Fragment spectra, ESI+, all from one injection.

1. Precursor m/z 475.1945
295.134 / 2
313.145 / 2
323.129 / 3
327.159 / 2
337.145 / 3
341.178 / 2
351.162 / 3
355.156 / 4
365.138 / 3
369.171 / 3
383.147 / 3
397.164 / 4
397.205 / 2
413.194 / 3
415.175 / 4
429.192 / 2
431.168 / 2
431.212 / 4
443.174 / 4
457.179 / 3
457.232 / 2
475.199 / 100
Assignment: Not annotated. Elutes at 404 s.

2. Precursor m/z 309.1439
124.075 / 1 (C7H10NO+)
235.108 / 1
245.126 / 1
246.112 / 1 (C14H16NO3+ (CH5NO2 lost))
247.106 / 1 (C13H15N2O3+ (C2H6O2 lost))
247.144 / 2 (C14H19N2O2+ (CH2O3 lost))
248.127 / 2 (C14H18NO3+ (CH3NO2 lost))
249.090 / 1
249.124 / 2
263.105 / 3
263.140 / 4
264.122 / 2 (C14H18NO4+ (CH3NO lost))
265.153 / 2 (C14H21N2O3+ (CO2 lost))
273.124 / 1
277.083 / 1
277.118 / 4 (C14H17N2O4+ (CH4O lost))
281.114 / 2
291.098 / 6
291.133 / 12 (C15H19N2O4+ (H2O lost))
292.081 / 2
292.117 / 5 (C15H18NO5+ (NH3 lost))
309.145 / 100 (precursor)
Assignment: Ion formula C15H21N2O5+; adduct and structure open. Elutes at 146 s.

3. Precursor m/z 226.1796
81.069 / 5 (C6H9+)
83.085 / 5 (C6H11+)
93.069 / 2 (C7H9+)
95.085 / 6 (C7H11+)
97.064 / 2 (C6H9O+)
97.101 / 4 (C7H13+)
107.085 / 5 (C8H11+)
111.080 / 3 (C7H11O+)
114.091 / 2 (C6H12NO+)
121.101 / 4 (C9H13+)
124.112 / 3 (C8H14N+)
128.107 / 2 (C7H14NO+ (C6H10O lost))
138.127 / 2 (C9H16N+ (C4H8O2 lost))
163.148 / 25 (C12H19+ (CH5NO2 lost))
173.132 / 7 (C13H17+ (2 H2O + NH3 lost))
180.174 / 42 (C12H22N+ (CH2O2 lost))
181.158 / 13 (C12H21O+ (CH3NO lost))
190.159 / 3 (C13H20N+ (2 H2O lost))
198.185 / 15 (C12H24NO+ (CO lost))
208.169 / 8 (C13H22NO+ (H2O lost))
209.153 / 2 (C13H21O2+ (NH3 lost))
226.180 / 100 (precursor)
Assignment: Ion formula C13H24NO2+; adduct and structure open. Elutes at 391 s.

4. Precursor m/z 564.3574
87.043 / 11 (C4H7O2+)
89.059 / 97 (C4H9O2+)
107.070 / 8
131.070 / 5 (C6H11O3+)
133.086 / 100 (C6H13O3+)
177.111 / 25 (C8H17O4+)
532.184 / 5
546.230 / 4
Assignment: [M+NH4]+ of C24H50O13. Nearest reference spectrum dodecaethylene glycol, OCCOCCOCCOCCOCCOCCOCCOCCOCCOCCOCCOCCO; the fit is partial, so an isomer is as likely. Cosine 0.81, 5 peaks. Elutes at 238 s.

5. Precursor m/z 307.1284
218.117 / 1 (C13H16NO2+ (C2H3NO3 lost))
233.126 / 1
244.096 / 1 (C14H14NO3+ (CH5NO2 lost))
245.126 / 1
246.111 / 1 (C14H16NO3+ (CH3NO2 lost))
247.108 / 2
261.088 / 1
261.122 / 5 (C14H17N2O3+ (CH2O2 lost))
262.105 / 3 (C14H16NO4+ (CH3NO lost))
263.137 / 3 (C14H19N2O3+ (CO2 lost))
265.117 / 1 (C13H17N2O4+ (C2H2O lost))
271.105 / 1
272.091 / 1 (C15H14NO4+ (H2O + NH3 lost))
275.101 / 4 (C14H15N2O4+ (CH4O lost))
275.140 / 1
279.098 / 1
279.133 / 3 (C14H19N2O4+ (CO lost))
289.082 / 3
289.117 / 10 (C15H17N2O4+ (H2O lost))
289.154 / 3
290.101 / 3 (C15H16NO5+ (NH3 lost))
307.129 / 100 (precursor)
Assignment: Ion formula C15H19N2O5+; adduct and structure open. Elutes at 132 s.

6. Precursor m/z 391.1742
149.023 / 8 (C8H5O3+)
243.137 / 6 (C16H19O2+)
253.121 / 7 (C17H17O2+)
257.116 / 7 (C16H17O3+)
267.136 / 6 (C18H19O2+)
271.096 / 7 (C16H15O4+)
271.132 / 10 (C17H19O3+)
285.111 / 6 (C17H17O4+)
285.148 / 11 (C18H21O3+)
295.132 / 7 (C19H19O3+ (C2H8O4 lost))
299.127 / 9 (C18H19O4+ (C3H8O3 lost))
313.107 / 6 (C18H17O5+ (C3H10O2 lost))
313.143 / 17 (C19H21O4+ (C2H6O3 lost))
317.139 / 8
327.159 / 9 (C20H23O4+ (CH2O2 + H2O lost))
331.118 / 9 (C18H19O6+ (C3H8O lost))
331.155 / 16
341.138 / 7 (C20H21O5+ (CH6O2 lost))
345.169 / 9 (C20H25O5+ (CH2O2 lost))
359.149 / 11 (C20H23O6+ (CH4O lost))
373.165 / 13
391.174 / 100 (precursor)
Assignment: Ion C21H27O7+, likely [M+H]+ of C21H26O7; structure open. Elutes at 380 s.

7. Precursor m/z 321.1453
234.113 / 1
247.111 / 1
259.145 / 3
260.127 / 1 (C15H18NO3+ (CH3NO2 lost))
261.087 / 1 (C13H13N2O4+ (C3H8O lost))
261.124 / 2
275.101 / 1 (C14H15N2O4+ (C2H6O lost))
275.137 / 3 (C15H19N2O3+ (CH2O2 lost))
276.122 / 2 (C15H18NO4+ (CH3NO lost))
277.119 / 1
277.154 / 2 (C15H21N2O3+ (CO2 lost))
279.134 / 1 (C14H19N2O4+ (C2H2O lost))
285.123 / 1 (C16H17N2O3+ (2 H2O lost))
289.082 / 2
289.117 / 5 (C15H17N2O4+ (CH4O lost))
293.115 / 1
293.149 / 2 (C15H21N2O4+ (CO lost))
303.097 / 3
303.133 / 9 (C16H19N2O4+ (H2O lost))
303.169 / 1
304.118 / 2 (C16H18NO5+ (NH3 lost))
321.144 / 100 (precursor)
Assignment: Ion formula C16H21N2O5+; adduct and structure open. Elutes at 167 s.

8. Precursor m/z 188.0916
86.060 / 4 (C4H8NO+)
96.044 / 4 (C5H6NO+ (C3H8O3 lost))
111.044 / 5 (C6H7O2+ (C2H7NO2 lost))
114.055 / 20 (C5H8NO2+ (C3H6O2 lost))
126.055 / 6 (C6H8NO2+ (C2H6O2 lost))
128.070 / 77 (C6H10NO2+ (C2H4O2 lost))
129.054 / 5 (C6H9O3+ (C2H5NO lost))
140.062 / 8
146.081 / 100 (C6H12NO3+ (C2H2O lost))
156.065 / 69 (C7H10NO3+ (CH4O lost))
160.075 / 7
168.056 / 16
170.081 / 6 (C8H12NO3+ (H2O lost))
188.092 / 66 (precursor)
Assignment: Ion formula C8H14NO4+; adduct and structure open. Elutes at 86 s.

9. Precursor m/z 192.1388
100.075 / 2 (C5H10NO+ (C7H8 lost))
119.049 / 26 (C8H7O+ (C4H11N lost))
192.138 / 100 (precursor)
Assignment: Ion formula C12H18NO+; adduct and structure open. Elutes at 415 s.

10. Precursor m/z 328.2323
89.059 / 73 (C4H9O2+)
133.085 / 100 (C6H13O3+)
145.049 / 12 (C6H9O4+)
177.111 / 34 (C8H17O4+)
184.132 / 16
195.122 / 10 (C8H19O5+)
236.091 / 6
239.148 / 11 (C10H23O6+ (C4H11NO lost))
250.106 / 7
254.139 / 10
264.123 / 13
268.117 / 7
268.154 / 7
278.100 / 7
282.134 / 12
283.174 / 91 (C12H27O7+ (C2H7N lost))
292.117 / 16
296.110 / 12
300.126 / 6
310.091 / 17
310.127 / 26
310.164 / 13
Assignment: Ion C14H34NO7+, likely [M+NH4]+ of C14H30O7; structure open. Elutes at 159 s.

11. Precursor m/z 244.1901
163.148 / 9 (C12H19+ (CH7NO3 lost))
180.174 / 16 (C12H22N+ (CH2O2 + H2O lost))
181.158 / 6 (C12H21O+ (CH5NO2 lost))
198.185 / 8 (C12H24NO+ (CH2O2 lost))
208.169 / 4
226.180 / 100 (C13H24NO2+ (H2O lost))
227.163 / 4 (C13H23O3+ (NH3 lost))
Assignment: Ion C13H26NO3+, likely [M+H]+ of C13H25NO3; structure open. Elutes at 391 s.
Chance of each structure for C13H25NO3 [M+H]+: 13-amino-13-oxotridecanoic acid, NC(=O)CCCCCCCCCCCC(=O)O (in silico): 0.08; N-Undecanoylglycine, CCCCCCCCCCC(=O)NCC(=O)O: 0.05; NCCCC(=O)CCCCCCCCC(=O)O (in silico): 0.04; other: 0.83

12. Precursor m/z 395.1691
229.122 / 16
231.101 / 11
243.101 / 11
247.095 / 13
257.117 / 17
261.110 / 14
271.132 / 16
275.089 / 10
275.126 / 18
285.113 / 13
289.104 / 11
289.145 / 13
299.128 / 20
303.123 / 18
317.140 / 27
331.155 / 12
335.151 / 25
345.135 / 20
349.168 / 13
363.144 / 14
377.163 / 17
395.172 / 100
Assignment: Unknown. Elutes at 354 s.

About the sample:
Source given for the study: environmental samples
MS platform: Q Exactive
Study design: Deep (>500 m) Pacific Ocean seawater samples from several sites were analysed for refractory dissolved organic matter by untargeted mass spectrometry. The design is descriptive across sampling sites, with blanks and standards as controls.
Material: deep seawater dissolved organic matter
Setting: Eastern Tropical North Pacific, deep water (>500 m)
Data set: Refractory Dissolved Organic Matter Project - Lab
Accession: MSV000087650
